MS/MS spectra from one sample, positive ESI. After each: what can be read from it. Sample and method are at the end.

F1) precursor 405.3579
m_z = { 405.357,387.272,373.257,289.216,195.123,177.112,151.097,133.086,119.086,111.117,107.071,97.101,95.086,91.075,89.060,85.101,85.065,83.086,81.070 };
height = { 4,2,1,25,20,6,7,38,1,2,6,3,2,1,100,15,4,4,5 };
ann = ["C23H49O5+ precursor","","","","C8H19O5+","","C6H15O4+","","","","C4H11O3+","","","","","C6H13+","C5H9O+","","C6H9+"]
-> Ion C23H49O5+, likely [M+H]+ of C23H48O5; structure open. Likely class: Organooxygen compounds. Confidence 0.85. Elutes at 696 s.
Ranked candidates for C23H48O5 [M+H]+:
2-[2-[2-(2-pentadecoxyethoxy)ethoxy]ethoxy]ethanol, CCCCCCCCCCCCCCCOCCOCCOCCOCCO 0.44
CC(C)CCCC(C)CCCC(C)CCOCCOCCOCCOCCO 0.06
something else 0.50

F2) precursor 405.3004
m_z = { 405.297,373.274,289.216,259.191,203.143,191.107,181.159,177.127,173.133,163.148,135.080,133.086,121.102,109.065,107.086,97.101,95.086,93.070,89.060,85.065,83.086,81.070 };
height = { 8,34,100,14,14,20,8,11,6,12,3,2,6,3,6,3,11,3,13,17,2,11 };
ann = ["C25H41O4+ precursor","C24H37O3+ loss of CH4O","C19H29O2+ loss of C6H12O2","C14H27O4+ loss of C11H14","C14H19O+","C12H15O2+","C12H21O+","C12H17O+","C13H17+","C12H19+","","","C9H13+","","C8H11+","","C7H11+","","","C5H9O+","","C6H9+"]
-> Ion formula C25H41O4+; adduct and structure open. Confidence 0.97. Elutes at 697 s.

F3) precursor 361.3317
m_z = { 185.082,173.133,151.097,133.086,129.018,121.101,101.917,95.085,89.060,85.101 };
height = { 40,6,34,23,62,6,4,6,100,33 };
ann = ["","","C6H15O4+","","","C9H13+","","C7H11+","","C6H13+"]
-> Ion C21H45O4+, likely [M+H]+ of C21H44O4; structure open. Likely class: Organooxygen compounds. Confidence 0.99. Elutes at 698 s.
Ranked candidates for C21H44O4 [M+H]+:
2-[2-(2-pentadecoxyethoxy)ethoxy]ethanol, CCCCCCCCCCCCCCCOCCOCCOCCO 0.43
something else 0.57

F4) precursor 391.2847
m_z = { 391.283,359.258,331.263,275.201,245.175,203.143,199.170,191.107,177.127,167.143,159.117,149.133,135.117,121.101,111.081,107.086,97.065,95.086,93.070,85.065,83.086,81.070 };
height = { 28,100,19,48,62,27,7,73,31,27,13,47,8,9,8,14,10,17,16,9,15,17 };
ann = ["C24H39O4+ precursor","C23H35O3+ loss of CH4O","C22H35O2+ loss of C2H4O2","C18H27O2+ loss of C6H12O2","C13H25O4+ loss of C11H14","C14H19O+ loss of C10H20O3","C12H23O2+ loss of C12H16O2","C12H15O2+","C12H17O+","C11H19O+","C12H15+","C11H17+","C10H15+","C9H13+","C7H11O+","C8H11+","C6H9O+","C7H11+","C7H9+","C5H9O+","C6H11+","C6H9+"]
-> Ion formula probably C24H39O4+. Confidence 0.88. Elutes at 699 s.

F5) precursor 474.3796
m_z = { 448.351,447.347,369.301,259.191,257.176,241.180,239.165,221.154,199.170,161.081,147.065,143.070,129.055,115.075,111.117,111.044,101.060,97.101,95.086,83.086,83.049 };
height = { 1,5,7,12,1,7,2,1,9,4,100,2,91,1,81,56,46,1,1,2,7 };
ann = ["","","C22H41O4+ loss of C4H11NO2","C14H27O4+","","C14H25O3+","","","C12H23O2+","C7H13O4+","C6H11O4+","","C6H9O3+","","C8H15+","C6H7O2+","C5H9O2+","","","","C5H7O+"]
-> Ion formula probably C26H52NO6+. Likely class: Fatty Acyls. Confidence 0.83. Elutes at 702 s.

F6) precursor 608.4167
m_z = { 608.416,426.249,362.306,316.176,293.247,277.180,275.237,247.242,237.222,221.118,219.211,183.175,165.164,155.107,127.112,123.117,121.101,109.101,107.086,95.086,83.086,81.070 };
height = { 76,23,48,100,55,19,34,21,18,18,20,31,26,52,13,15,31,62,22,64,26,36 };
ann = ["C34H58NO8+ precursor","C22H36NO7+ loss of C12H22O","C23H40NO2+","C15H26NO6+","C19H33O2+","C17H25O3+","C19H31O+","C18H31+","C16H29O+","C13H17O3+","C16H27+","C12H23O+","C12H21+","C9H15O2+","C8H15O+","C9H15+","C9H13+","C8H13+","C8H11+","C7H11+","C6H11+","C6H9+"]
-> Ion formula C34H58NO8+; adduct and structure open. Confidence 0.99. Elutes at 703 s.

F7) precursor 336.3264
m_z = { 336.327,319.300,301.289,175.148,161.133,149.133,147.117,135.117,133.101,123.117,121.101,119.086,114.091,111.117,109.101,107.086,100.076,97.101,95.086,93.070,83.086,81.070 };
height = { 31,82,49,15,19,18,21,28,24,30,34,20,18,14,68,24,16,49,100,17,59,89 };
ann = ["C22H42NO+ precursor","C22H39O+ loss of NH3","C22H37+ loss of H2O + NH3","C13H19+ loss of C9H23NO","C12H17+ loss of C10H25NO","C11H17+ loss of C11H25NO","C11H15+ loss of C11H27NO","C10H15+","C10H13+","C9H15+","C9H13+","C9H11+","C6H12NO+","C8H15+","C8H13+","C8H11+","C5H10NO+","C7H13+","C7H11+","C7H9+","C6H11+","C6H9+"]
-> Ion C22H42NO+, likely [M+H]+ of C22H41NO; structure open. Confidence 0.95. Elutes at 704 s.

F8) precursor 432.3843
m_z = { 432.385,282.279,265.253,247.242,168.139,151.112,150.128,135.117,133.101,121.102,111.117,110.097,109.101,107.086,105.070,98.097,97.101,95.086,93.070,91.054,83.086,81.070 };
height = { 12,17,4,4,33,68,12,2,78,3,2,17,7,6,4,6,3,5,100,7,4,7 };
ann = ["C28H50NO2+ precursor","C18H36NO+ loss of C10H14O","","C18H31+ loss of C10H19NO2","C10H18NO+","C10H15O+","C10H16N+","","C10H13+","","","C7H12N+","C8H13+","C8H11+","C8H9+","C6H12N+","","C7H11+","C7H9+","C7H7+","","C6H9+"]
-> Ion C28H50NO2+, likely [M+H]+ of C28H49NO2; structure open. Confidence 0.77. Elutes at 705 s.

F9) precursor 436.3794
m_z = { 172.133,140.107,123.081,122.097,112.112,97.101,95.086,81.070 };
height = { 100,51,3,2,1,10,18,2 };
ann = ["C9H18NO2+","C8H14NO+","","","","C7H13+","C7H11+",""]
-> Ion C27H50NO3+, likely [M+H]+ of C27H49NO3; structure open. Confidence 0.97. Elutes at 710 s.

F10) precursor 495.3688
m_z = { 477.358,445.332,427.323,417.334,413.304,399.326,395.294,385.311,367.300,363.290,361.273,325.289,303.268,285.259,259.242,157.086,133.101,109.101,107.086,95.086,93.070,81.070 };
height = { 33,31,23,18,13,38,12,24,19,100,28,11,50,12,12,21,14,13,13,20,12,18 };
ann = ["C29H49O5+ loss of H2O","C28H45O4+ loss of CH6O2","","","C27H41O3+ loss of C2H10O3","C27H43O2+ loss of C2H8O4","C27H39O2+ loss of C2H12O4","C26H41O2+ loss of C3H10O4","C26H39O+ loss of C3H12O5","C23H39O3+ loss of C6H12O3","C23H37O3+ loss of C6H14O3","","C21H35O+ loss of C8H16O5","C21H33+","C19H31+","C8H13O3+","C10H13+","C8H13+","C8H11+","C7H11+","C7H9+","C6H9+"]
-> Ion formula C29H51O6+; adduct and structure open. Confidence 0.98. Elutes at 712 s.

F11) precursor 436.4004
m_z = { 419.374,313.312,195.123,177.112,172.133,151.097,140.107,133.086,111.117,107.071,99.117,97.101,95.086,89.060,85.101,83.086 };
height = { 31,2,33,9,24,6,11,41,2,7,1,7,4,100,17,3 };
ann = ["C24H51O5+ loss of NH3","","C8H19O5+","","C9H18NO2+","C6H15O4+","","","","C4H11O3+","","C7H13+","C7H11+","","C6H13+",""]
-> Ion formula C24H54NO5+; adduct and structure open. Likely class: Organooxygen compounds. Confidence 1.00. Elutes at 713 s.

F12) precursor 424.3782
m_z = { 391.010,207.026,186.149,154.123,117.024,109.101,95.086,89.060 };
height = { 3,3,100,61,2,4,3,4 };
ann = ["","","C10H20NO2+","C9H16NO+","","C8H13+","",""]
-> Ion C26H50NO3+, likely [M+H]+ of C26H49NO3; structure open. Confidence 0.99. Elutes at 718 s.

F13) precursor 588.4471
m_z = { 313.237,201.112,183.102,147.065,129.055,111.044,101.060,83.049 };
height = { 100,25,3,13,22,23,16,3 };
ann = ["C18H33O4+","C10H17O4+","","C6H11O4+","C6H9O3+","C6H7O2+","C5H9O2+",""]
-> Ion C32H62NO8+, likely [M+NH4]+ of C32H58O8; structure open. Confidence 0.98. Elutes at 719 s.

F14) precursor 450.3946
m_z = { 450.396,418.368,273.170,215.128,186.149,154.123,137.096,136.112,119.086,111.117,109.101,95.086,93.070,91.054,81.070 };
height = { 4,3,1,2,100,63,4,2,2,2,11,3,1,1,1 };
ann = ["C28H52NO3+ precursor","","","","C10H20NO2+","C9H16NO+","C9H13O+","","","","C8H13+","","","",""]
-> Ion formula C28H52NO3+; adduct and structure open. Likely class: Fatty Acyls. Confidence 1.00. Elutes at 720 s.

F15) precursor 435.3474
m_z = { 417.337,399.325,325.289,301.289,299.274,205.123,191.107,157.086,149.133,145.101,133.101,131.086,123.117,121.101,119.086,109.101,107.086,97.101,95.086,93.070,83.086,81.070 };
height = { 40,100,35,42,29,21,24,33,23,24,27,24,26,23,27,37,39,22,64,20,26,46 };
ann = ["C27H45O3+ loss of H2O","C27H43O2+ loss of 2 H2O","C24H37+ loss of C3H10O4","C22H37+ loss of C5H10O4","C22H35+ loss of C5H12O4","C13H17O2+","C12H15O2+","C8H13O3+","C11H17+","C11H13+","C10H13+","C10H11+","C9H15+","C9H13+","C9H11+","C8H13+","C8H11+","C7H13+","C7H11+","C7H9+","C6H11+","C6H9+"]
-> Ion formula C27H47O4+; adduct and structure open. Confidence 1.00. Elutes at 724 s.

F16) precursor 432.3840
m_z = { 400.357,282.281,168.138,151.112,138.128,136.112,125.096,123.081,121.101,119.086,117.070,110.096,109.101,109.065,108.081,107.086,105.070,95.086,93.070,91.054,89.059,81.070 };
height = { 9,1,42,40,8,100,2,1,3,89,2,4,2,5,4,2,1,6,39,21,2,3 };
ann = ["C27H46NO+ loss of CH4O","","C10H18NO+","C10H15O+","C9H16N+","C9H14N+","","","","C9H11+","","C7H12N+","","C7H9O+","C7H10N+","","","C7H11+","C7H9+","C7H7+","",""]
-> Ion C28H50NO2+, likely [M+H]+ of C28H49NO2; structure open. Confidence 0.73. Elutes at 730 s.

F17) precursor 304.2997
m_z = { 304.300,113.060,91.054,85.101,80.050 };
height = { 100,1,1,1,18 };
ann = ["C21H38N+ precursor","","","","C5H6N+"]
-> [M]+ of C21H38N: Cetylpyridinium, CCCCCCCCCCCCCCCC[n+]1ccccc1, or an isomer much like it. Likely class: Pyridines and derivatives. Confidence 0.97. Elutes at 736 s.
Ranked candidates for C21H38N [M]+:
Cetylpyridinium, CCCCCCCCCCCCCCCC[n+]1ccccc1 0.97
something else 0.03

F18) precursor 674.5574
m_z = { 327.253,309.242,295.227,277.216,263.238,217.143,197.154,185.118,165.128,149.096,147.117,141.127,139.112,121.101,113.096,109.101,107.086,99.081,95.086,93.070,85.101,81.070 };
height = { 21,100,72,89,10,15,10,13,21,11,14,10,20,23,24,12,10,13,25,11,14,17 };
ann = ["C19H35O4+","C19H33O3+","C18H31O3+","C18H29O2+","C18H31O+","C11H21O4+","C12H21O2+","C10H17O3+","C11H17O+","C10H13O+","C11H15+","C9H17O+","C9H15O+","C9H13+","C7H13O+","C8H13+","C8H11+","C6H11O+","C7H11+","C7H9+","C6H13+","C6H9+"]
-> Ion formula C38H76NO8+; adduct and structure open. Confidence 0.97. Elutes at 736 s.

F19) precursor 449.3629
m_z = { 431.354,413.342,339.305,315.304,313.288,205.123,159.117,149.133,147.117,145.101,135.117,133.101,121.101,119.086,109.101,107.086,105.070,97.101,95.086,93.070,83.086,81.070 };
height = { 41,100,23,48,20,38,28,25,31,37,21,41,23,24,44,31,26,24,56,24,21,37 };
ann = ["C28H47O3+ loss of H2O","C28H45O2+ loss of 2 H2O","C25H39+ loss of C3H10O4","C23H39+ loss of C5H10O4","","C13H17O2+","C12H15+","C11H17+","C11H15+","C11H13+","C10H15+","C10H13+","C9H13+","C9H11+","C8H13+","C8H11+","C8H9+","C7H13+","C7H11+","C7H9+","C6H11+","C6H9+"]
-> Ion formula C28H49O4+; adduct and structure open. Confidence 0.99. Elutes at 740 s.

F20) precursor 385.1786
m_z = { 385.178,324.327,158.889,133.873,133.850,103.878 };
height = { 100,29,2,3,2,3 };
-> Not annotated. Elutes at 746 s.

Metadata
Source given for the study: environmental samples
Acquired on: Q Exactive
Extract: solid-phase extraction (PPL)
Setting: coral reef, Moorea
Material: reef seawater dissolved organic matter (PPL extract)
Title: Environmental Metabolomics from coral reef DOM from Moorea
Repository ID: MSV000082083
